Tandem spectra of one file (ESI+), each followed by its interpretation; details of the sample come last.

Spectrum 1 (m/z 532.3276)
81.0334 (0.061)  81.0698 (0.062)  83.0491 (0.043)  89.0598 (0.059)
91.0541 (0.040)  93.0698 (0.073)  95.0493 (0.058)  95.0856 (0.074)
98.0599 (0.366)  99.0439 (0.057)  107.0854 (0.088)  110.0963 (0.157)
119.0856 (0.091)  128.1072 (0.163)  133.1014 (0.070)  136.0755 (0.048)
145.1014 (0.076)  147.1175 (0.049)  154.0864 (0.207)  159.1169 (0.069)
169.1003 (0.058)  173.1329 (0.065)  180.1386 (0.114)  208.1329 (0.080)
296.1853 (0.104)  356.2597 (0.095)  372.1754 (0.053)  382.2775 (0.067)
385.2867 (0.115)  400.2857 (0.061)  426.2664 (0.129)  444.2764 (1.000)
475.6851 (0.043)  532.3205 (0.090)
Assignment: The ion is C30H46NO7+. (p = 1.00). Retention 9.9 min.
Assigned peaks: 81.0334 = C5H5O+; 81.0698 = C6H9+; 83.0491 = C5H7O+; 91.0541 = C7H7+; 93.0698 = C7H9+; 95.0493 = C6H7O+; 95.0856 = C7H11+; 98.0599 = C5H8NO+; 99.0439 = C5H7O2+; 107.0854 = C8H11+; 110.0963 = C7H12N+; 119.0856 = C9H11+; 128.1072 = C7H14NO+; 133.1014 = C10H13+; 136.0755 = C8H10NO+; 145.1014 = C11H13+; 147.1175 = C11H15+; 154.0864 = C8H12NO2+; 159.1169 = C12H15+; 169.1003 = C13H13+; 173.1329 = C13H17+; 180.1386 = C11H18NO+; 208.1329 = C12H18NO2+; 296.1853 = C16H26NO4+; 356.2597 = C23H34NO2+ loss of C7H12O5; 400.2857 = C25H38NO3+ loss of C5H8O4; 444.2764 = C26H38NO5+ loss of C4H8O2

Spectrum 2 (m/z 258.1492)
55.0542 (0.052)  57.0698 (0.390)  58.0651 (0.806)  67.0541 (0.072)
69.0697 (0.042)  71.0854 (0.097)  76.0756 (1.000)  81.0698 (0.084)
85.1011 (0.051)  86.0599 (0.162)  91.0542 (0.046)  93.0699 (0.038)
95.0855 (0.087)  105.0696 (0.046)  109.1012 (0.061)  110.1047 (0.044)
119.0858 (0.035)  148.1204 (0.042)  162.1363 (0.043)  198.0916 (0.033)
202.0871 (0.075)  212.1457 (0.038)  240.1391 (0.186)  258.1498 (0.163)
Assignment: The ion is C16H20NO2+. (p = 0.98). Retention 9.9 min.
Assigned peaks: 55.0542 = C4H7+; 57.0698 = C4H9+; 67.0541 = C5H7+ loss of C11H13NO2; 69.0697 = C5H9+ loss of C11H11NO2; 71.0854 = C5H11+ loss of C11H9NO2; 81.0698 = C6H9+ loss of C10H11NO2; 85.1011 = C6H13+ loss of C10H7NO2; 91.0542 = C7H7+ loss of C9H13NO2; 95.0855 = C7H11+ loss of C9H9NO2; 105.0696 = C8H9+ loss of C8H11NO2; 109.1012 = C8H13+ loss of C8H7NO2; 202.0871 = C12H12NO2+ loss of C4H8; 240.1391 = C16H18NO+ loss of H2O; 258.1498 = C16H20NO2+ precursor

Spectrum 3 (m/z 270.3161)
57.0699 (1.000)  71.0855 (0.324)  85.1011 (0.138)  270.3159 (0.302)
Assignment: The ion is C18H40N+. Class: Organonitrogen compounds. (p = 1.00). Retention 10.0 min.
Assigned peaks: 57.0699 = C4H9+; 71.0855 = C5H11+ loss of C13H29N; 85.1011 = C6H13+ loss of C12H27N; 270.3159 = C18H40N+ precursor

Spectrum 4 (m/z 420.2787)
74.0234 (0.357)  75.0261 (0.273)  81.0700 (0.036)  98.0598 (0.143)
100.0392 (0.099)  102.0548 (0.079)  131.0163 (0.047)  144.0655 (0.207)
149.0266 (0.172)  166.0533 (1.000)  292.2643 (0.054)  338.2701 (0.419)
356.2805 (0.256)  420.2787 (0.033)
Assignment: Likely formula C21H41NO5S ([M+H]+, ion C21H42NO5S+). Class: Carboxylic acids and derivatives. (p = 0.99). Retention 10.0 min.
Assigned peaks: 74.0234 = C2H4NO2+; 75.0261 = C3H7S+; 98.0598 = C5H8NO+; 100.0392 = C4H6NO2+; 102.0548 = C4H8NO2+; 131.0163 = C5H7O2S+; 144.0655 = C6H10NO3+; 149.0266 = C5H9O3S+; 166.0533 = C5H12NO3S+; 292.2643 = C19H34NO+ loss of C2H8O4S; 338.2701 = C20H36NO3+ loss of CH6O2S; 356.2805 = C20H38NO4+ loss of CH4OS; 420.2787 = C21H42NO5S+ precursor
Ranked candidates for C21H41NO5S [M+H]+: CCCCCCCCCCCCCC(O)CC(=O)NC(CCS(C)=O)C(=O)O (in silico), p=15%; something else, p=85%

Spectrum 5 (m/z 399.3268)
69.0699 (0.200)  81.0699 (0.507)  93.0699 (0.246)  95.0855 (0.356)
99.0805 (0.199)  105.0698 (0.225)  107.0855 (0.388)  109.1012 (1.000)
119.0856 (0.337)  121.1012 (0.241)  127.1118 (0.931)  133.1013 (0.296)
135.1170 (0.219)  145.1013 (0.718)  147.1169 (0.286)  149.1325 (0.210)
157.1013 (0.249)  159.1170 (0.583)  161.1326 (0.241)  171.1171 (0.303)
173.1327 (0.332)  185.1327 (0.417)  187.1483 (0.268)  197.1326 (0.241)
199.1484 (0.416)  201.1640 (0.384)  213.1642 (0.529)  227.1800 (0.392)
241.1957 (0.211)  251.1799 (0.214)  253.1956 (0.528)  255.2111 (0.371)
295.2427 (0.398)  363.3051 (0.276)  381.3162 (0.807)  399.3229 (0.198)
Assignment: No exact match. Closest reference: Ergosterol, CC(C)C(C)C=CC(C)C1CCC2C3=CC=C4CC(O)CCC4(C)C3CCC21C ([M+H]+ 397.3465), shifted by +1.9793 (+O -CH2). So [M+H]+ of C27H42O2. The scaffold is a hypothesis. Retention 10.1 min.
Assigned peaks: 69.0699 = C5H9+; 81.0699 = C6H9+; 93.0699 = C7H9+; 95.0855 = C7H11+; 105.0698 = C8H9+; 107.0855 = C8H11+; 109.1012 = C8H13+; 119.0856 = C9H11+; 121.1012 = C9H13+; 127.1118 = C8H15O+; 133.1013 = C10H13+; 135.1170 = C10H15+; 145.1013 = C11H13+; 147.1169 = C11H15+; 149.1325 = C11H17+; 157.1013 = C12H13+; 159.1170 = C12H15+; 161.1326 = C12H17+; 171.1171 = C13H15+; 173.1327 = C13H17+; 185.1327 = C14H17+; 187.1483 = C14H19+; 197.1326 = C15H17+; 199.1484 = C15H19+; 201.1640 = C15H21+ loss of C12H22O2; 213.1642 = C16H21+ loss of C11H22O2; 227.1800 = C17H23+ loss of C10H20O2; 253.1956 = C19H25+ loss of C8H18O2; 255.2111 = C19H27+ loss of C8H16O2; 295.2427 = C22H31+ loss of C5H12O2; 381.3162 = C27H41O+ loss of H2O; 399.3229 = C27H43O2+ precursor

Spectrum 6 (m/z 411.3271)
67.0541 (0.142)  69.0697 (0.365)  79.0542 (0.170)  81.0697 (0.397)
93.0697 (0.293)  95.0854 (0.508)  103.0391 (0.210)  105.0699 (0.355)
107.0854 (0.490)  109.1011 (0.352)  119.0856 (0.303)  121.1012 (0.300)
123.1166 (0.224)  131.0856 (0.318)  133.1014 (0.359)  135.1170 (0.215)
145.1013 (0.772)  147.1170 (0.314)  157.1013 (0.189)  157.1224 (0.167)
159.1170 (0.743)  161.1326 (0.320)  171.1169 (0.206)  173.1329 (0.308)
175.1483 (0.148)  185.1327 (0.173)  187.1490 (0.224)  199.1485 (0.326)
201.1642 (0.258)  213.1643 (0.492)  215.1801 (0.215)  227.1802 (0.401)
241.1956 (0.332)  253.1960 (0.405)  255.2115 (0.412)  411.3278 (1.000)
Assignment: The ion is C28H43O2+. Class: Steroids and steroid derivatives. (p = 0.98). Retention 10.1 min.
Assigned peaks: 67.0541 = C5H7+; 69.0697 = C5H9+; 79.0542 = C6H7+; 81.0697 = C6H9+; 93.0697 = C7H9+; 95.0854 = C7H11+; 105.0699 = C8H9+; 107.0854 = C8H11+; 109.1011 = C8H13+; 119.0856 = C9H11+; 121.1012 = C9H13+; 123.1166 = C9H15+; 131.0856 = C10H11+; 133.1014 = C10H13+; 135.1170 = C10H15+; 145.1013 = C11H13+; 147.1170 = C11H15+; 157.1013 = C12H13+; 157.1224 = C9H17O2+; 159.1170 = C12H15+; 161.1326 = C12H17+; 171.1169 = C13H15+; 173.1329 = C13H17+; 175.1483 = C13H19+; 185.1327 = C14H17+; 187.1490 = C14H19+; 199.1485 = C15H19+; 201.1642 = C15H21+; 213.1643 = C16H21+ loss of C12H22O2; 215.1801 = C16H23+ loss of C12H20O2; 227.1802 = C17H23+ loss of C11H20O2; 241.1956 = C18H25+ loss of C10H18O2; 253.1960 = C19H25+ loss of C9H18O2; 255.2115 = C19H27+ loss of C9H16O2; 411.3278 = C28H43O2+ precursor

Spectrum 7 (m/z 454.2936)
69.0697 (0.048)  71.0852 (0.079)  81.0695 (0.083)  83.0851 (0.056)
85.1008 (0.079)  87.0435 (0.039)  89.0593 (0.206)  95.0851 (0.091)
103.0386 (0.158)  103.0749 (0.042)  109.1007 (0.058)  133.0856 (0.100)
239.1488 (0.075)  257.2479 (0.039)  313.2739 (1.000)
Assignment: Lipid: LPE 16:0 (C21H44NO7P, [M+H]+). Retention 10.1 min.
Assigned peaks: 69.0697 = C5H9+; 71.0852 = C5H11+; 81.0695 = C6H9+; 83.0851 = C6H11+; 85.1008 = C6H13+; 89.0593 = C4H9O2+; 95.0851 = C7H11+; 103.0386 = C4H7O3+; 103.0749 = C5H11O2+; 109.1007 = C8H13+; 133.0856 = C6H13O3+; 313.2739 = C19H37O3+ loss of C2H8NO4P

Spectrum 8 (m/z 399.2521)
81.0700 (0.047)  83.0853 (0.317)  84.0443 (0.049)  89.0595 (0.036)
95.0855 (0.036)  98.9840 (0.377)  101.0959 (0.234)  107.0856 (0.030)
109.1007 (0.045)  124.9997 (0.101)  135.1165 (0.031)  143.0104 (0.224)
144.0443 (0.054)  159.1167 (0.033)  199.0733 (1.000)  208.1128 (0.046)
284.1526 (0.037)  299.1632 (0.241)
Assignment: Formula C18H39O7P, ion [M+H]+. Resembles Tri(butoxyethyl)phosphate (O(CCCC)CCOP(=O)(OCCOCCCC)OCCOCCCC) but not peak for peak; possibly an isomer. Belongs to Organic acids and derivatives > Organic phosphoric acids and derivatives. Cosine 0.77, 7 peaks. Retention 10.2 min.
Assigned peaks: 83.0853 = C6H11+; 98.9840 = H4O4P+; 101.0959 = C6H13O+; 124.9997 = C2H6O4P+; 143.0104 = C2H8O5P+; 199.0733 = C6H16O5P+; 299.1632 = C12H28O6P+ loss of C6H12O

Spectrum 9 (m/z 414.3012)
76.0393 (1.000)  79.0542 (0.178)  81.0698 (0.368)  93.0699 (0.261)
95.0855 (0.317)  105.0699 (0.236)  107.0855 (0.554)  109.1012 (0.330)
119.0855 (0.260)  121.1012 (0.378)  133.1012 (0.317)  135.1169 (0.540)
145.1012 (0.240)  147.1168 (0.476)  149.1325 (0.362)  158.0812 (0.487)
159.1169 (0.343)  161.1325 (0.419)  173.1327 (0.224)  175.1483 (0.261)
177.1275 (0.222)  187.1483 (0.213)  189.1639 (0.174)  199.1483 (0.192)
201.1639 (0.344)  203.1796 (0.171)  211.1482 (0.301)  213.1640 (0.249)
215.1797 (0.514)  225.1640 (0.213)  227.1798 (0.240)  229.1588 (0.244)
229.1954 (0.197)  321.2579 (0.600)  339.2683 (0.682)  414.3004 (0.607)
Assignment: The ion is C26H40NO3+. Class: Steroids and steroid derivatives. May be an in-source fragment. (p = 1.00). Retention 10.3 min.
Assigned peaks: 76.0393 = C2H6NO2+; 79.0542 = C6H7+; 81.0698 = C6H9+; 93.0699 = C7H9+; 95.0855 = C7H11+; 105.0699 = C8H9+; 107.0855 = C8H11+; 109.1012 = C8H13+; 119.0855 = C9H11+; 121.1012 = C9H13+; 133.1012 = C10H13+; 135.1169 = C10H15+; 145.1012 = C11H13+; 147.1168 = C11H15+; 149.1325 = C11H17+; 158.0812 = C7H12NO3+; 159.1169 = C12H15+; 161.1325 = C12H17+; 173.1327 = C13H17+; 175.1483 = C13H19+; 177.1275 = C12H17O+; 187.1483 = C14H19+; 189.1639 = C14H21+; 199.1483 = C15H19+; 201.1639 = C15H21+; 203.1796 = C15H23+; 211.1482 = C16H19+; 213.1640 = C16H21+; 215.1797 = C16H23+ loss of C10H17NO3; 225.1640 = C17H21+ loss of C9H19NO3; 227.1798 = C17H23+ loss of C9H17NO3; 229.1588 = C16H21O+ loss of C10H19NO2; 229.1954 = C17H25+ loss of C9H15NO3; 321.2579 = C24H33+ loss of C2H7NO3; 339.2683 = C24H35O+ loss of C2H5NO2; 414.3004 = C26H40NO3+ precursor

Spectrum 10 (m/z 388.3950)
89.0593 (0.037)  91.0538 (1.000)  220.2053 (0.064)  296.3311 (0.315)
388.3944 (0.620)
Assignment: [M]+ of C27H50N: N-Benzyldimethylstearyl ammonium, CCCCCCCCCCCCCCCCCC[N+](C)(C)Cc1ccccc1, or an isomer much like it. Class: Benzene and substituted derivatives. (p = 0.98). Retention 10.3 min.
Assigned peaks: 91.0538 = C7H7+; 220.2053 = C15H26N+ loss of C12H24; 296.3311 = C20H42N+ loss of C7H8; 388.3944 = C27H50N+ precursor
Ranked candidates for C27H50N [M]+: N-Benzyldimethylstearyl ammonium, CCCCCCCCCCCCCCCCCC[N+](C)(C)Cc1ccccc1, p=98%; something else, p=2%

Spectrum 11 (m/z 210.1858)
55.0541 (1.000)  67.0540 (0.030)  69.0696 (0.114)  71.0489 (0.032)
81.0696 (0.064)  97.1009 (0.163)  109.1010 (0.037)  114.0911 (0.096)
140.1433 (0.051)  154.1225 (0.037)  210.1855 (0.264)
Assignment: The ion is C13H24NO+. (p = 1.00). Retention 10.4 min.
Assigned peaks: 55.0541 = C4H7+ loss of C9H17NO; 69.0696 = C5H9+ loss of C8H15NO; 81.0696 = C6H9+ loss of C7H15NO; 97.1009 = C7H13+ loss of C6H11NO; 114.0911 = C6H12NO+ loss of C7H12; 140.1433 = C9H18N+ loss of C4H6O; 210.1855 = C13H24NO+ precursor

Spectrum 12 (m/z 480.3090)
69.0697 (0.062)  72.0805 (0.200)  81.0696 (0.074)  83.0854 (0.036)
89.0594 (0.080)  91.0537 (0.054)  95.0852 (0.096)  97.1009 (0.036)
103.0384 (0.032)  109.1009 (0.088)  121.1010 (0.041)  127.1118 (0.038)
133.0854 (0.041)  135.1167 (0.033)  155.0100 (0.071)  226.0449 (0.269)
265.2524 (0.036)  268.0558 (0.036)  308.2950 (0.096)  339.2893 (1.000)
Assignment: lysophosphatidylethanolamine; LPE 18:1; C23H46NO7P; [M+H]+. Retention 10.4 min.
Assigned peaks: 69.0697 = C5H9+; 72.0805 = C4H10N+; 81.0696 = C6H9+; 89.0594 = C4H9O2+; 91.0537 = C7H7+; 95.0852 = C7H11+; 109.1009 = C8H13+; 121.1010 = C9H13+; 133.0854 = C6H13O3+; 155.0100 = C3H8O5P+; 308.2950 = C20H38NO+ loss of C3H9O6P; 339.2893 = C21H39O3+ loss of C2H8NO4P

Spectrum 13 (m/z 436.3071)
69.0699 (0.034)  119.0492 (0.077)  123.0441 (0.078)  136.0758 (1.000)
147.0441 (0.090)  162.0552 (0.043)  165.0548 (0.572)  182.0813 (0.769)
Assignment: Likely formula C25H41NO5 ([M+H]+, ion C25H42NO5+). Class: Carboxylic acids and derivatives. (p = 0.99). Retention 10.4 min.
Assigned peaks: 119.0492 = C8H7O+; 123.0441 = C7H7O2+; 136.0758 = C8H10NO+; 147.0441 = C9H7O2+; 162.0552 = C9H8NO2+; 165.0548 = C9H9O3+; 182.0813 = C9H12NO3+

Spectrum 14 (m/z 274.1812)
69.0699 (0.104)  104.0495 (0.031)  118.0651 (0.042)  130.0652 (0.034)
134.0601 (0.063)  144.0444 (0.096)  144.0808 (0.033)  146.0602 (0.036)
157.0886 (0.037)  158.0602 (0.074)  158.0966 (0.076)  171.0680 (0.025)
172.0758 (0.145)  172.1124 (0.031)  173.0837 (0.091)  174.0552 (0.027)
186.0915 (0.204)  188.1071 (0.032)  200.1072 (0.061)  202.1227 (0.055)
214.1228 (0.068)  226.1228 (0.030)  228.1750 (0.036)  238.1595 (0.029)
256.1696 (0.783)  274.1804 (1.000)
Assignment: Likely formula C17H23NO2 ([M+H]+, ion C17H24NO2+). (p = 0.82). Retention 10.4 min.
Assigned peaks: 69.0699 = C5H9+; 118.0651 = C8H8N+ loss of C9H16O2; 130.0652 = C9H8N+ loss of C8H16O2; 134.0601 = C8H8NO+ loss of C9H16O; 144.0444 = C9H6NO+ loss of C8H18O; 144.0808 = C10H10N+ loss of C7H14O2; 146.0602 = C9H8NO+ loss of C8H16O; 158.0602 = C10H8NO+ loss of C7H16O; 158.0966 = C11H12N+ loss of C6H12O2; 172.0758 = C11H10NO+ loss of C6H14O; 173.0837 = C11H11NO+•; 186.0915 = C12H12NO+ loss of C5H12O; 188.1071 = C12H14NO+ loss of C5H10O; 200.1072 = C13H14NO+ loss of C4H10O; 202.1227 = C13H16NO+ loss of C4H8O; 214.1228 = C14H16NO+ loss of C3H8O; 228.1750 = C16H22N+ loss of CH2O2; 256.1696 = C17H22NO+ loss of H2O; 274.1804 = C17H24NO2+ precursor

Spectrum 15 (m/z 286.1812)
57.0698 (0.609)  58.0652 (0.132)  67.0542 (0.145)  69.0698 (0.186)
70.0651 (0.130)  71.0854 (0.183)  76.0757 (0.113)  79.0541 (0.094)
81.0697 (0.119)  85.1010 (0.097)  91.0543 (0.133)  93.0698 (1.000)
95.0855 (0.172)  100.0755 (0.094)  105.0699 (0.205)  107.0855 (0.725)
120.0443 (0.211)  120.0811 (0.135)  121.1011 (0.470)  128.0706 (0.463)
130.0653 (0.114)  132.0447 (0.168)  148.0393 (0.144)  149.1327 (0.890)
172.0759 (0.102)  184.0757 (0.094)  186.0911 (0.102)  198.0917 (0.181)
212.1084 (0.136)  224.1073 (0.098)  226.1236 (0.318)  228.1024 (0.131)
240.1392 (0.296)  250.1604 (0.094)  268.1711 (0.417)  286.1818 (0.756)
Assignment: Likely formula C18H23NO2 ([M+H]+, ion C18H24NO2+). (p = 0.74). Retention 10.5 min.
Assigned peaks: 57.0698 = C4H9+; 58.0652 = C3H8N+; 67.0542 = C5H7+; 69.0698 = C5H9+; 70.0651 = C4H8N+; 71.0854 = C5H11+; 76.0757 = C3H10NO+; 79.0541 = C6H7+; 81.0697 = C6H9+; 85.1010 = C6H13+; 91.0543 = C7H7+ loss of C11H17NO2; 93.0698 = C7H9+ loss of C11H15NO2; 95.0855 = C7H11+ loss of C11H13NO2; 100.0755 = C5H10NO+ loss of C13H14O; 105.0699 = C8H9+ loss of C10H15NO2; 107.0855 = C8H11+ loss of C10H13NO2; 120.0443 = C7H6NO+ loss of C11H18O; 120.0811 = C8H10N+ loss of C10H14O2; 121.1011 = C9H13+ loss of C9H11NO2; 128.0706 = C6H10NO2+ loss of C12H14; 130.0653 = C9H8N+ loss of C9H16O2; 132.0447 = C8H6NO+ loss of C10H18O; 148.0393 = C8H6NO2+ loss of C10H18; 149.1327 = C11H17+ loss of C7H7NO2; 172.0759 = C11H10NO+ loss of C7H14O; 184.0757 = C12H10NO+ loss of C6H14O; 186.0911 = C12H12NO+ loss of C6H12O; 198.0917 = C13H12NO+ loss of C5H12O; 224.1073 = C15H14NO+ loss of C3H10O; 226.1236 = C15H16NO+ loss of C3H8O; 228.1024 = C14H14NO2+ loss of C4H10; 240.1392 = C16H18NO+ loss of C2H6O; 286.1818 = C18H24NO2+ precursor

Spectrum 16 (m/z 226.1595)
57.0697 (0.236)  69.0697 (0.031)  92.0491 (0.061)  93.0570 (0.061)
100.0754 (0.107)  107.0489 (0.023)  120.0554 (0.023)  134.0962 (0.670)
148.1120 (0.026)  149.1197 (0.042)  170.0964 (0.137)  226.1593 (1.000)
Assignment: The ion is C16H20N+. Class: Benzene and substituted derivatives. (p = 1.00). Retention 10.6 min.
Assigned peaks: 57.0697 = C4H9+ loss of C12H11N; 69.0697 = C5H9+ loss of C11H11N; 92.0491 = C6H6N+ loss of C10H14; 134.0962 = C9H12N+ loss of C7H8; 170.0964 = C12H12N+ loss of C4H8; 226.1593 = C16H20N+ precursor

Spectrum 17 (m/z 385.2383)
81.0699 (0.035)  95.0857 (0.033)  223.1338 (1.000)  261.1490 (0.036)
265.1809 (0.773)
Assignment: Formula only (level 4): ion C24H33O4+; adduct uncertain. Retention 10.6 min.
Assigned peaks: 223.1338 = C13H19O3+ loss of C11H14O; 265.1809 = C16H25O3+ loss of C8H8O

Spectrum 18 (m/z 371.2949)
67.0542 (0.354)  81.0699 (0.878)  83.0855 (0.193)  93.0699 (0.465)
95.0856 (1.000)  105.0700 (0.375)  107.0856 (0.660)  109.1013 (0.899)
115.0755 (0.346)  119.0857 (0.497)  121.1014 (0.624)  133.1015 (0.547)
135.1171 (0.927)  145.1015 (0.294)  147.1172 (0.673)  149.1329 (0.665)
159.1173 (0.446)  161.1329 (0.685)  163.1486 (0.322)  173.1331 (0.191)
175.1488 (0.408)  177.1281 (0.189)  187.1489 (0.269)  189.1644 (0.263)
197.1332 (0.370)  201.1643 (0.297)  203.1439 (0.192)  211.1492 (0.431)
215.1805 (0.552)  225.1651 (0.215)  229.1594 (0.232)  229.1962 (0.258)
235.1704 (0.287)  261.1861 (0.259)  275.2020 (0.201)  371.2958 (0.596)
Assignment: The ion is C25H39O2+. Class: Steroids and steroid derivatives. (p = 1.00). Retention 10.6 min.
Assigned peaks: 67.0542 = C5H7+; 81.0699 = C6H9+; 83.0855 = C6H11+; 93.0699 = C7H9+; 95.0856 = C7H11+; 105.0700 = C8H9+; 107.0856 = C8H11+; 109.1013 = C8H13+; 115.0755 = C6H11O2+; 119.0857 = C9H11+; 121.1014 = C9H13+; 133.1015 = C10H13+; 135.1171 = C10H15+; 145.1015 = C11H13+; 147.1172 = C11H15+; 149.1329 = C11H17+; 159.1173 = C12H15+; 161.1329 = C12H17+; 163.1486 = C12H19+; 173.1331 = C13H17+ loss of C12H22O2; 175.1488 = C13H19+ loss of C12H20O2; 177.1281 = C12H17O+ loss of C13H22O; 187.1489 = C14H19+ loss of C11H20O2; 189.1644 = C14H21+ loss of C11H18O2; 197.1332 = C15H17+ loss of C10H22O2; 201.1643 = C15H21+ loss of C10H18O2; 203.1439 = C14H19O+ loss of C11H20O; 211.1492 = C16H19+ loss of C9H20O2; 215.1805 = C16H23+ loss of C9H16O2; 229.1594 = C16H21O+ loss of C9H18O; 229.1962 = C17H25+ loss of C8H14O2; 235.1704 = C15H23O2+ loss of C10H16; 261.1861 = C17H25O2+ loss of C8H14; 371.2958 = C25H39O2+ precursor

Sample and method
Organism or sample type: Burkholderia
Instrument: Orbitrap ID-X
Method: Orbitrap ID-X LC-MS/MS
Extract: butanol
Medium: 2S4G
Title: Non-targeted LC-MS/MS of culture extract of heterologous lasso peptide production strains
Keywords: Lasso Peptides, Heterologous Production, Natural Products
